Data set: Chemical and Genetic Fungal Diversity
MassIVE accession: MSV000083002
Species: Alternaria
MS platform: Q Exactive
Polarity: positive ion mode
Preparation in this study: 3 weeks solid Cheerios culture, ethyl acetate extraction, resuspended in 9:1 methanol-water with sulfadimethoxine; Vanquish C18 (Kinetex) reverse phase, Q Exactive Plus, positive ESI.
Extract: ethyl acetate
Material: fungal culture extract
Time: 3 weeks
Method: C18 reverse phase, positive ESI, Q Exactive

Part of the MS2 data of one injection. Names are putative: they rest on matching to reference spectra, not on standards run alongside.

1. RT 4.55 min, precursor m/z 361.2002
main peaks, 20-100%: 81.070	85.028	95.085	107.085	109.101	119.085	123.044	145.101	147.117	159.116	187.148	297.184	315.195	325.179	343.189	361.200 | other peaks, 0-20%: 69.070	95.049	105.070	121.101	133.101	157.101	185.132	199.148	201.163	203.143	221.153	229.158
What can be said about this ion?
Composition C21H29O5+; not identified further.
Peak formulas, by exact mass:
69.070 = C5H9+
81.070 = C6H9+
85.028 = C4H5O2+
95.049 = C6H7O+
95.085 = C7H11+
105.070 = C8H9+
107.085 = C8H11+
109.101 = C8H13+
119.085 = C9H11+
123.044 = C7H7O2+
145.101 = C11H13+
147.117 = C11H15+
157.101 = C12H13+
159.116 = C12H15+
185.132 = C14H17+
187.148 = C14H19+
199.148 = C15H19+
201.163 = C15H21+
203.143 = C14H19O+
221.153 = C14H21O2+
229.158 = C16H21O+
297.184 = C20H25O2+ loss of CH2O2 + H2O
315.195 = C20H27O3+ loss of CH2O2
325.179 = C21H25O3+ loss of 2 H2O
343.189 = C21H27O4+ loss of H2O
361.200 = C21H29O5+ (precursor)

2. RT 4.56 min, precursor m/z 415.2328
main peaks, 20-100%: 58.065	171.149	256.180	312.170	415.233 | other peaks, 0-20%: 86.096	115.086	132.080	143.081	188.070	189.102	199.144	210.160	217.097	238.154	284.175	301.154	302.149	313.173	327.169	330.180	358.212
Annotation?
Tentoxin, C22H30N4O4, [M+H]+, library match (level 2). SMILES CC(C)CC1NC(=O)C(C)N(C)C(=O)CNC(=O)C(=Cc2ccccc2)N(C)C1=O A positional isomer or stereoisomer could give the same spectrum. Class: Organic acids and derivatives > Carboxylic acids and derivatives.
Peak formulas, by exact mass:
58.065 = C3H8N+
86.096 = C5H12N+
115.086 = C5H11N2O+
132.080 = C9H10N+
143.081 = C6H11N2O2+
171.149 = C9H19N2O+
188.070 = C11H10NO2+
189.102 = C11H13N2O+
199.144 = C10H19N2O2+
210.160 = C11H20N3O+
217.097 = C12H13N2O2+
238.154 = C12H20N3O2+
256.180 = C16H22N3+
284.175 = C17H22N3O+
301.154 = C17H21N2O3+
302.149 = C16H20N3O3+
312.170 = C18H22N3O2+
327.169 = C19H23N2O3+ loss of C3H8N2O
330.180 = C18H24N3O3+ loss of C4H7NO
358.212 = C20H28N3O3+ loss of C2H3NO
415.233 = C22H31N4O4+ (precursor)

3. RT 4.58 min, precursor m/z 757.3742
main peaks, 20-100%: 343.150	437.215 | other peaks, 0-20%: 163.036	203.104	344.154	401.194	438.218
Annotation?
No confident match or formula.

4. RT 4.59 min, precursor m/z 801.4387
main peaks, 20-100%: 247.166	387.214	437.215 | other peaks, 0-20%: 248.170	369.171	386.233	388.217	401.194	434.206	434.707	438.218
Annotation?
Unassigned.

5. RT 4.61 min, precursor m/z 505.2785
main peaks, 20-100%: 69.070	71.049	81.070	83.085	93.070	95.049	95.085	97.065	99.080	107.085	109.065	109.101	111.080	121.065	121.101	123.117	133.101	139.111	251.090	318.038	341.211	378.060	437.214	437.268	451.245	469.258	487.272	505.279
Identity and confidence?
Composition C28H41O8+; not identified further.
Peak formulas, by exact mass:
69.070 = C5H9+
71.049 = C4H7O+
81.070 = C6H9+
83.085 = C6H11+
93.070 = C7H9+
95.049 = C6H7O+
95.085 = C7H11+
97.065 = C6H9O+
99.080 = C6H11O+
107.085 = C8H11+
109.065 = C7H9O+
109.101 = C8H13+
111.080 = C7H11O+
121.065 = C8H9O+
139.111 = C9H15O+
251.090 = C13H15O5+
341.211 = C22H29O3+
451.245 = C28H35O5+ loss of 3 H2O
469.258 = C28H37O6+ loss of 2 H2O
505.279 = C28H41O8+ (precursor)

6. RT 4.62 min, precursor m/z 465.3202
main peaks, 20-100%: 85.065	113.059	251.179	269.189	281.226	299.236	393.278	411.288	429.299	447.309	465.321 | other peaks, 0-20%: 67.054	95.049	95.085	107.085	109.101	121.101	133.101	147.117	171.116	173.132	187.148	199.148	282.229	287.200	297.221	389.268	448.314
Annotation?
Composition C27H45O6+; not identified further. Likely class: Steroids and steroid derivatives.
Peak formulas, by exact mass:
67.054 = C5H7+
85.065 = C5H9O+
95.049 = C6H7O+
95.085 = C7H11+
107.085 = C8H11+
109.101 = C8H13+
113.059 = C6H9O2+
147.117 = C11H15+
171.116 = C13H15+
173.132 = C13H17+
187.148 = C14H19+
199.148 = C15H19+
251.179 = C19H23+
287.200 = C19H27O2+
299.236 = C21H31O+
389.268 = C24H37O4+ loss of C3H8O2
393.278 = C27H37O2+ loss of H8O4
411.288 = C27H39O3+ loss of 3 H2O
429.299 = C27H41O4+ loss of 2 H2O
447.309 = C27H43O5+ loss of H2O
465.321 = C27H45O6+ (precursor)

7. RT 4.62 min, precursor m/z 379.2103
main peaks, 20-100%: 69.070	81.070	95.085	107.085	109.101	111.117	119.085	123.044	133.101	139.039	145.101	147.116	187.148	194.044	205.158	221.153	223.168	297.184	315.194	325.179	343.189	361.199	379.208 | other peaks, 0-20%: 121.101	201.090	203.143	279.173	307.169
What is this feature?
Unassigned.

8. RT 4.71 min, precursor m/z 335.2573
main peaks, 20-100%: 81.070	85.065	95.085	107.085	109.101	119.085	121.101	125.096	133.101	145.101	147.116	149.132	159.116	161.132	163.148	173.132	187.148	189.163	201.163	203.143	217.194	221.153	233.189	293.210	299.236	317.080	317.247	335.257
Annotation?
Composition C21H35O3+; not identified further.
Peak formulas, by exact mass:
81.070 = C6H9+
85.065 = C5H9O+
95.085 = C7H11+
107.085 = C8H11+
109.101 = C8H13+
119.085 = C9H11+
125.096 = C8H13O+
145.101 = C11H13+
147.116 = C11H15+
149.132 = C11H17+
159.116 = C12H15+
161.132 = C12H17+
163.148 = C12H19+
173.132 = C13H17+
187.148 = C14H19+
189.163 = C14H21+
201.163 = C15H21+
203.143 = C14H19O+
217.194 = C16H25+
221.153 = C14H21O2+
233.189 = C16H25O+
293.210 = C18H29O3+ loss of C3H6
299.236 = C21H31O+ loss of 2 H2O
317.247 = C21H33O2+ loss of H2O
335.257 = C21H35O3+ (precursor)
